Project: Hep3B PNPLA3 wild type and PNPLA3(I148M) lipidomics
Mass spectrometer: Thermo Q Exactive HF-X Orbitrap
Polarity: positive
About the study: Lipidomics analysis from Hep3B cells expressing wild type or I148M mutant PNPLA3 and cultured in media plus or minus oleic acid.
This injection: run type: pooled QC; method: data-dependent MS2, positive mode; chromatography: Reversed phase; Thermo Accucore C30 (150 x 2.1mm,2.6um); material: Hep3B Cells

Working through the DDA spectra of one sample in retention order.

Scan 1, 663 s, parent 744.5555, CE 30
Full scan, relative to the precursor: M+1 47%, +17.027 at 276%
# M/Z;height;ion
184.0731;100;C5H15NO4P+
86.0968;5;C5H12N+
302.7820;3;
What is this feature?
Composition C41H79NO8P+; not identified further. Likely class: Glycerophospholipids.

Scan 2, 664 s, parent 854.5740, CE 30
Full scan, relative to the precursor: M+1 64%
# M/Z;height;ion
302.7841;100;
577.5193;97;C37H69O4+
721.0450;29;
95.0857;23;C7H11+
83.0858;18;C6H11+
81.0703;17;C6H9+
96.1108;15;
263.2571;15;
97.1013;14;C7H13+
220.2071;13;C15H26N+
67.0548;12;C5H7+
What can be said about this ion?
Lipid: PI 34:1 (C43H81O13P, [M+NH4]+). Only the total of carbons and double bonds is known.

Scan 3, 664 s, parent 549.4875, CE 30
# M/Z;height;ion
95.0858;100;C7H11+
57.0705;77;C4H9+
109.1013;66;C8H13+
71.0861;65;C5H11+
81.0703;64;C6H9+
69.0704;63;C5H9+
83.0860;59;C6H11+
85.1015;42;C6H13+
97.1015;42;C7H13+
67.0548;38;C5H7+
135.1168;33;C10H15+
111.1170;29;C8H15+
121.1012;24;C9H13+
549.4854;23;precursor
123.1169;20;C9H15+
149.1322;19;C11H17+
93.0702;17;C7H9+
302.7854;15;
55.0549;14;C4H7+
107.0857;13;C8H11+
211.2059;10;C14H27O+
137.1325;10;C10H17+
265.2529;7;C18H33O+
125.1327;7;C9H17+
237.0019;6;
151.1476;6;C11H19+
135.1215;6;
71.0320;6;
Best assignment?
C35H65O4+; most likely C35H66O5 as [M+H-H2O]+. No structure assigned. Likely class: Glycerolipids.

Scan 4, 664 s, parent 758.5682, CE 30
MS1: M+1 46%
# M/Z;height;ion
184.0730;100;C5H15NO4P+
86.0968;4;C5H12N+
Identity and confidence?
Lipid PC 34:2 (C42H80NO8P, [M+H]+); chains and positions are not fixed.

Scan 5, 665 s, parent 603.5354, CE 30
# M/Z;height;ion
95.0858;100;C7H11+
69.0704;85;C5H9+
81.0704;85;C6H9+
83.0860;77;C6H11+
302.8023;54;
302.7797;49;
97.1013;48;C7H13+
109.1012;41;C8H13+
67.0547;38;C5H7+
121.1013;34;C9H13+
135.1166;33;C10H15+
55.0548;25;C4H7+
57.0705;25;C4H9+
111.1172;22;C8H15+
85.1016;21;C6H13+
113.0961;16;C7H13O+
163.1479;15;C12H19+
107.0858;15;C8H11+
265.2523;15;C18H33O+
149.1322;15;C11H17+
207.2365;12;
334.1634;12;
79.0548;12;C6H7+
520.4429;12;
93.0702;11;C7H9+
What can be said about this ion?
C39H71O4+; most likely C39H72O5 as [M+H-H2O]+. No structure assigned. Likely class: Glycerolipids.

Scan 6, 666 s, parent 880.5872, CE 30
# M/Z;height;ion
302.7850;100;
603.5330;44;
722.2494;37;
302.8066;21;
81.0703;20;C6H9+
265.2525;16;C18H33O+
95.0859;15;C7H11+
552.0282;15;
823.4874;14;
722.3188;13;
778.8311;13;
288.8583;12;
391.9403;11;
95.0073;11;
213.8345;11;
131.1600;11;
What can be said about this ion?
Level 3: PI 36:2 | C45H83O13P | [M+NH4]+. Only the total of carbons and double bonds is known.

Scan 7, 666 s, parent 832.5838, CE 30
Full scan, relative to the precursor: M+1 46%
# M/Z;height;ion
184.0731;100;C5H15NO4P+
86.0968;6;C5H12N+
302.7825;2;
Identity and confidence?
PC 40:7, C48H82NO8P, [M+H]+; phosphatidylcholine by its class-specific fragments.

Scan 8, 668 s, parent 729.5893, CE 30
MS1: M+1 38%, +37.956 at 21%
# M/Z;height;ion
184.0731;100;C5H15NO4P+
302.7871;5;
86.0969;4;C5H12N+
What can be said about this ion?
sphingomyelin; SM 36:2;O2; C41H81N2O6P; [M+H]+.

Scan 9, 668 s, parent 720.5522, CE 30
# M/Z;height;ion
184.0731;100;C5H15NO4P+
302.7983;5;
86.0967;4;C5H12N+
701.3209;2;
Which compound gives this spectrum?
Lipid: PC 31:0 (C39H78NO8P, [M+H]+).

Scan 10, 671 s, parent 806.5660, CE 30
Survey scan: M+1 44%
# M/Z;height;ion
184.0731;100;C5H15NO4P+
86.0968;5;C5H12N+
What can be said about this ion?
[M+H]+ of PC 38:6, C46H80NO8P (rule-based lipid annotation).

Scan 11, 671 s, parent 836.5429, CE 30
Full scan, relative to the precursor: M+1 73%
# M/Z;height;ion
184.0732;100;
651.5343;51;
95.0858;44;C7H11+
81.0703;41;C6H9+
341.3048;31;C21H41O3+
85.1017;30;C6H13+
91.0547;29;C7H7+
71.0860;28;C5H11+
109.1013;28;C8H13+
119.0856;27;C9H11+
93.0702;26;C7H9+
79.0548;26;C6H7+
105.0701;25;C8H9+
67.0548;23;C5H7+
185.0765;22;
117.0699;22;C9H9+
131.0856;22;C10H11+
97.1015;21;C7H13+
145.1010;21;C11H13+
123.1168;14;C9H15+
133.1012;14;C10H13+
143.0855;14;C11H11+
83.0859;12;C6H11+
107.0857;12;C8H11+
302.7813;12;
69.0704;11;C5H9+
302.8017;11;
121.1012;10;C9H13+
Best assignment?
Level 3: PS 40:6 | C46H78NO10P | [M+H]+.

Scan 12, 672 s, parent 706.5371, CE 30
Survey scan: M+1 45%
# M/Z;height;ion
184.0731;100;C5H15NO4P+
86.0969;3;
What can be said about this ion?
C38H77NO8P+; most likely C38H76NO8P as [M+H]+. No structure assigned. Likely class: Glycerophospholipids.
